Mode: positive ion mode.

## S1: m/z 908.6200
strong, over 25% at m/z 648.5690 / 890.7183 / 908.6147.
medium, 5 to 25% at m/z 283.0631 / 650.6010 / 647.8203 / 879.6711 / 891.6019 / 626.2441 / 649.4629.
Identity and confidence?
No confident match or formula. It comes off at 1846 s.

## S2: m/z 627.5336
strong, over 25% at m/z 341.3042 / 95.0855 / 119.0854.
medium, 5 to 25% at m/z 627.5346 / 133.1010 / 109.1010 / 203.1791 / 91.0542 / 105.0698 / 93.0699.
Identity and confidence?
Ion formula C41H71O4+; adduct and structure open. Class: Glycerolipids. Confidence 0.96. It comes off at 1854 s.
Annotated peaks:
  m/z 627.5346 C41H71O4+ precursor
  m/z 341.3042 C21H41O3+
  m/z 203.1791 C15H23+
  m/z 133.1010 C10H13+
  m/z 119.0854 C9H11+
  m/z 109.1010 C8H13+
  m/z 105.0698 C8H9+
  m/z 95.0855 C7H11+
  m/z 93.0699 C7H9+
  m/z 91.0542 C7H7+

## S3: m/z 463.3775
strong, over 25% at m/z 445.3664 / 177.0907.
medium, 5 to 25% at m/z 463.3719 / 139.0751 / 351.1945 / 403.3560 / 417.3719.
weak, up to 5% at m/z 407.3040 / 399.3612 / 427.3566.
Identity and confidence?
C29H51O4+; most likely C29H50O4 as [M+H]+. No structure assigned. Confidence 0.86. It comes off at 1874 s.
Annotated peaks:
  m/z 445.3664 C29H49O3+ loss of H2O
  m/z 427.3566 C29H47O2+ loss of 2 H2O
  m/z 417.3719 C28H49O2+ loss of CH2O2
  m/z 403.3560 C27H47O2+ loss of C2H4O2
  m/z 399.3612 C28H47O+ loss of CH2O2 + H2O
  m/z 177.0907 C11H13O2+
  m/z 139.0751 C8H11O2+
Structure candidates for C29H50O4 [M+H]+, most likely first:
  12% CC1=C(C)C(=O)C2(CCC(C)(O)CCCC(C)CCCC(C)CCCC(C)C)OC2(C)C1=O
  11% Alpha-Tocospiro A, CC(=O)C1(O)C(C)=C(C)C(=O)C12CCC(C)(CCCC(C)CCCC(C)CCCC(C)C)O2
  11% CC1=C(CCC(C)(O)CCCC(C)CCCC(C)CCCC(C)C)C(=O)C2(C)OC2(C)C1=O
  5% CC(=O)C12OC(C)(CCCC(C)CCCC(C)CCCC(C)C)CCC1(O)C(=O)C(C)=C2C
  3% CC1=C2CCC(C)(CCCC(C)CCCC(C)CCCC(C)C)OC23OC3(C)C(C)(O)C1=O
  58% other

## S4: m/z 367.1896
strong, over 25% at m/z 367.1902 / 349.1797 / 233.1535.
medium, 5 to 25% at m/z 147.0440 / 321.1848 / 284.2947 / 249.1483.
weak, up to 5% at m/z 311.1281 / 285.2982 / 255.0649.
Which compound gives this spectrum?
Ion formula C23H27O4+; adduct and structure open. Confidence 0.99. It comes off at 1876 s.
Annotated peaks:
  m/z 367.1902 C23H27O4+ precursor
  m/z 349.1797 C23H25O3+ loss of H2O
  m/z 321.1848 C22H25O2+ loss of CH2O2
  m/z 311.1281 C19H19O4+ loss of C4H8
  m/z 249.1483 C15H21O3+
  m/z 233.1535 C15H21O2+
  m/z 147.0440 C9H7O2+

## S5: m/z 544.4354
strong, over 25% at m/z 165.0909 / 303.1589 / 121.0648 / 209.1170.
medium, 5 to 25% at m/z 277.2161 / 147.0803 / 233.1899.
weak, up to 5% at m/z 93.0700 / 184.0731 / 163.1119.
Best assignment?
Ion formula C34H58NO4+; adduct and structure open. Confidence 0.98. It comes off at 1887 s.
Annotated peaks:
  m/z 303.1589 C18H23O4+
  m/z 277.2161 C18H29O2+
  m/z 233.1899 C16H25O+
  m/z 209.1170 C12H17O3+
  m/z 165.0909 C10H13O2+
  m/z 147.0803 C10H11O+
  m/z 121.0648 C8H9O+

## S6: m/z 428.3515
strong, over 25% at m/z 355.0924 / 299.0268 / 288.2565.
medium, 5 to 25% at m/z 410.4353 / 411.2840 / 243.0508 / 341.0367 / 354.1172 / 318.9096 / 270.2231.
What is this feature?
Unassigned. It comes off at 1889 s.

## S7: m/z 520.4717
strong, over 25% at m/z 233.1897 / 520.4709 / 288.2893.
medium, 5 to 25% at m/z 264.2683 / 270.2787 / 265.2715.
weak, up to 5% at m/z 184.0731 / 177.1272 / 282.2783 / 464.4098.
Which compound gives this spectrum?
Best formula C33H61NO3 as [M+H]+; not identified further. It comes off at 1928 s.
Annotated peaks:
  m/z 520.4709 C33H62NO3+ precursor
  m/z 288.2893 C17H38NO2+
  m/z 270.2787 C17H36NO+
  m/z 264.2683 C18H34N+
  m/z 233.1897 C16H25O+

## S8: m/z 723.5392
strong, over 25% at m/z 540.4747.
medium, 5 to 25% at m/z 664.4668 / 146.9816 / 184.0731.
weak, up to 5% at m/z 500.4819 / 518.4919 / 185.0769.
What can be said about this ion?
[M+Na]+ of SM 34:2;O2, C39H77N2O6P. Confidence 0.97. It comes off at 1969 s.
Annotated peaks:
  m/z 664.4668 C36H68NNaO6P+ loss of C3H9N
  m/z 146.9816 C2H5NaO4P+

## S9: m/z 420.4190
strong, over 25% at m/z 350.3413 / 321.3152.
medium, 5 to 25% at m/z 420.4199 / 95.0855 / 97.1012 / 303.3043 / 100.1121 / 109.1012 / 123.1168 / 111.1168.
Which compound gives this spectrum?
C28H54NO+; most likely C28H53NO as [M+H]+. No structure assigned. Confidence 0.73. It comes off at 2158 s.
Annotated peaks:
  m/z 420.4199 C28H54NO+ precursor
  m/z 350.3413 C23H44NO+ loss of C5H10
  m/z 321.3152 C22H41O+ loss of C6H13N
  m/z 303.3043 C22H39+
  m/z 123.1168 C9H15+
  m/z 111.1168 C8H15+
  m/z 109.1012 C8H13+
  m/z 100.1121 C6H14N+
  m/z 97.1012 C7H13+
  m/z 95.0855 C7H11+

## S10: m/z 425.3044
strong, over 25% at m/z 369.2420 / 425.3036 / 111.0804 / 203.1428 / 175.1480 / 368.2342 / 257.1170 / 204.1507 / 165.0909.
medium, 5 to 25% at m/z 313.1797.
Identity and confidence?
Level 4: C28H41O3+. It comes off at 2250 s.
Annotated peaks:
  m/z 425.3036 C28H41O3+ precursor
  m/z 369.2420 C24H33O3+ loss of C4H8
  m/z 368.2342 C24H32O3+•
  m/z 313.1797 C20H25O3+
  m/z 257.1170 C16H17O3+
  m/z 204.1507 C14H20O+•
  m/z 203.1428 C14H19O+
  m/z 175.1480 C13H19+
  m/z 165.0909 C10H13O2+
  m/z 111.0804 C7H11O+

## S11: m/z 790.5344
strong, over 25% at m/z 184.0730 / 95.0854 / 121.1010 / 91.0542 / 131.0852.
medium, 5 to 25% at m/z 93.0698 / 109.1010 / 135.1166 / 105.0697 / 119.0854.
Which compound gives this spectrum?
Ion formula C45H77NO8P+; adduct and structure open. Class: Glycerophospholipids. Confidence 0.92. It comes off at 2318 s.
Annotated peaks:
  m/z 184.0730 C5H15NO4P+
  m/z 135.1166 C10H15+
  m/z 131.0852 C10H11+
  m/z 121.1010 C9H13+
  m/z 119.0854 C9H11+
  m/z 109.1010 C8H13+
  m/z 105.0697 C8H9+
  m/z 95.0854 C7H11+
  m/z 93.0698 C7H9+
  m/z 91.0542 C7H7+

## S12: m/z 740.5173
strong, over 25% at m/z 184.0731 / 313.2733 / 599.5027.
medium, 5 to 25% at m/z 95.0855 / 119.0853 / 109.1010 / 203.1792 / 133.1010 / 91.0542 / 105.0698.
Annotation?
Ion formula C41H75NO8P+; adduct and structure open. Class: Glycerophospholipids. Confidence 1.00. It comes off at 2358 s.
Annotated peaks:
  m/z 599.5027 C39H67O4+
  m/z 313.2733 C19H37O3+
  m/z 203.1792 C15H23+
  m/z 184.0731 C5H15NO4P+
  m/z 133.1010 C10H13+
  m/z 119.0853 C9H11+
  m/z 109.1010 C8H13+
  m/z 105.0698 C8H9+
  m/z 95.0855 C7H11+
  m/z 91.0542 C7H7+

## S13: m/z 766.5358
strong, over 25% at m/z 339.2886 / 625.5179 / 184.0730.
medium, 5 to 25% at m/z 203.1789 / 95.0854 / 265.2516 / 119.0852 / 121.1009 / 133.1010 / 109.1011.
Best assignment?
Ion formula C43H77NO8P+; adduct and structure open. Class: Glycerophospholipids. Confidence 1.00. It comes off at 2403 s.
Annotated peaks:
  m/z 625.5179 C41H69O4+
  m/z 339.2886 C21H39O3+
  m/z 265.2516 C18H33O+
  m/z 203.1789 C15H23+
  m/z 184.0730 C5H15NO4P+
  m/z 133.1010 C10H13+
  m/z 121.1009 C9H13+
  m/z 119.0852 C9H11+
  m/z 109.1011 C8H13+
  m/z 95.0854 C7H11+

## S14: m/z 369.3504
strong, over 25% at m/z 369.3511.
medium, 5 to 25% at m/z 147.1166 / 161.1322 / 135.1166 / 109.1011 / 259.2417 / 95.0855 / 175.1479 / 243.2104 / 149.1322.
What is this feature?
Ion formula C27H45+; adduct and structure open. Class: Steroids and steroid derivatives. Confidence 1.00. It comes off at 2408 s.
Annotated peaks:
  m/z 369.3511 C27H45+ precursor
  m/z 259.2417 C19H31+
  m/z 243.2104 C18H27+
  m/z 175.1479 C13H19+
  m/z 161.1322 C12H17+
  m/z 149.1322 C11H17+
  m/z 147.1166 C11H15+
  m/z 135.1166 C10H15+
  m/z 109.1011 C8H13+
  m/z 95.0855 C7H11+

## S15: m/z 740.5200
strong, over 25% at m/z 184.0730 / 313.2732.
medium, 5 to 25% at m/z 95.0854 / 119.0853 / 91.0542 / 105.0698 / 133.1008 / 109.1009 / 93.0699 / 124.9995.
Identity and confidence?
Ion formula C41H75NO8P+; adduct and structure open. Confidence 1.00. It comes off at 2421 s.
Annotated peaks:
  m/z 313.2732 C19H37O3+
  m/z 184.0730 C5H15NO4P+
  m/z 133.1008 C10H13+
  m/z 124.9995 C2H6O4P+
  m/z 119.0853 C9H11+
  m/z 109.1009 C8H13+
  m/z 105.0698 C8H9+
  m/z 95.0854 C7H11+
  m/z 93.0699 C7H9+
  m/z 91.0542 C7H7+

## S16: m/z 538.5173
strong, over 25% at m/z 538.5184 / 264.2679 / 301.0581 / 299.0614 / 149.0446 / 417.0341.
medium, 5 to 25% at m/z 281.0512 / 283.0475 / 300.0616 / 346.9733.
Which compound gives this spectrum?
Level 3: Cer 18:1;O2/16:0 | C34H67NO3 | [M+H]+. It comes off at 2643 s.
Annotated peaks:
  m/z 538.5184 C34H68NO3+ precursor
  m/z 264.2679 C18H34N+

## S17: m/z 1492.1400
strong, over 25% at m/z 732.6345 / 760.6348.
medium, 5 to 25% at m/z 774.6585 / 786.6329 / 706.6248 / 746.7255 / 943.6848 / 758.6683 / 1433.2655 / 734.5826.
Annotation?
No confident match or formula. It comes off at 2694 s.

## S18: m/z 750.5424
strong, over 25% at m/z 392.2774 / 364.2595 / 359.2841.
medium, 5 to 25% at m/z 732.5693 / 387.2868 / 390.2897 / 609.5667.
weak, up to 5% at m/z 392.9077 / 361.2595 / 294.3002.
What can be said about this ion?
Ion formula C43H77NO7P+; adduct and structure open. Confidence 0.95. It comes off at 2721 s.
Annotated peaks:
  m/z 392.2774 C23H38NO4+
  m/z 364.2595 C18H39NO4P+

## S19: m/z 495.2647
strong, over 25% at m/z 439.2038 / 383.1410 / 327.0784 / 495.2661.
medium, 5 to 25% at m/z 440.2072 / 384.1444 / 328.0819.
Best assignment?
C30H40O4P+; most likely C30H39O4P as [M+H]+. No structure assigned. Class: Organic phosphoric acids and derivatives. Confidence 0.97. It comes off at 2837 s.
Annotated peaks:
  m/z 495.2661 C30H40O4P+ precursor
  m/z 439.2038 C26H32O4P+ loss of C4H8
  m/z 383.1410 C22H24O4P+
  m/z 327.0784 C18H16O4P+
Structure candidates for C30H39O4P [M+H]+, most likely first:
  50% tris(4-tert-butylphenyl) phosphate, CC(C)(C)c1ccc(OP(=O)(Oc2ccc(C(C)(C)C)cc2)Oc2ccc(C(C)(C)C)cc2)cc1
  9% Tris(tert-butylphenyl) phosphate, CC(C)(C)c1ccccc1OP(=O)(Oc1ccccc1C(C)(C)C)Oc1ccccc1C(C)(C)C
  6% tris[4-(2-methylpropyl)phenyl] phosphate, CC(C)Cc1ccc(OP(=O)(Oc2ccc(CC(C)C)cc2)Oc2ccc(CC(C)C)cc2)cc1
  35% other

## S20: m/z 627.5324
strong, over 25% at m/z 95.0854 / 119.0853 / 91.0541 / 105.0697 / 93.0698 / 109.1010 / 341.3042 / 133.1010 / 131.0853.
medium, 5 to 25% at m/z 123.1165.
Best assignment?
C41H71O4+; most likely C41H72O5 as [M+H-H2O]+. No structure assigned. Class: Glycerolipids. Confidence 0.94. It comes off at 2845 s.
Annotated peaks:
  m/z 341.3042 C21H41O3+
  m/z 133.1010 C10H13+
  m/z 131.0853 C10H11+
  m/z 123.1165 C9H15+
  m/z 119.0853 C9H11+
  m/z 109.1010 C8H13+
  m/z 105.0697 C8H9+
  m/z 95.0854 C7H11+
  m/z 93.0698 C7H9+
  m/z 91.0541 C7H7+

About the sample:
Organism or sample type: Homo sapiens
Instrument: LTQ Orbitrap Velos
Preparation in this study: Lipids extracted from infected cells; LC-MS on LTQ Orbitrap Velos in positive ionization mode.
Strain: 2B4
Method: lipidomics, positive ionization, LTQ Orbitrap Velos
Dose: MOI 5
Treatment: mock infection
Time: 0 h post-infection
Material: cells
Project: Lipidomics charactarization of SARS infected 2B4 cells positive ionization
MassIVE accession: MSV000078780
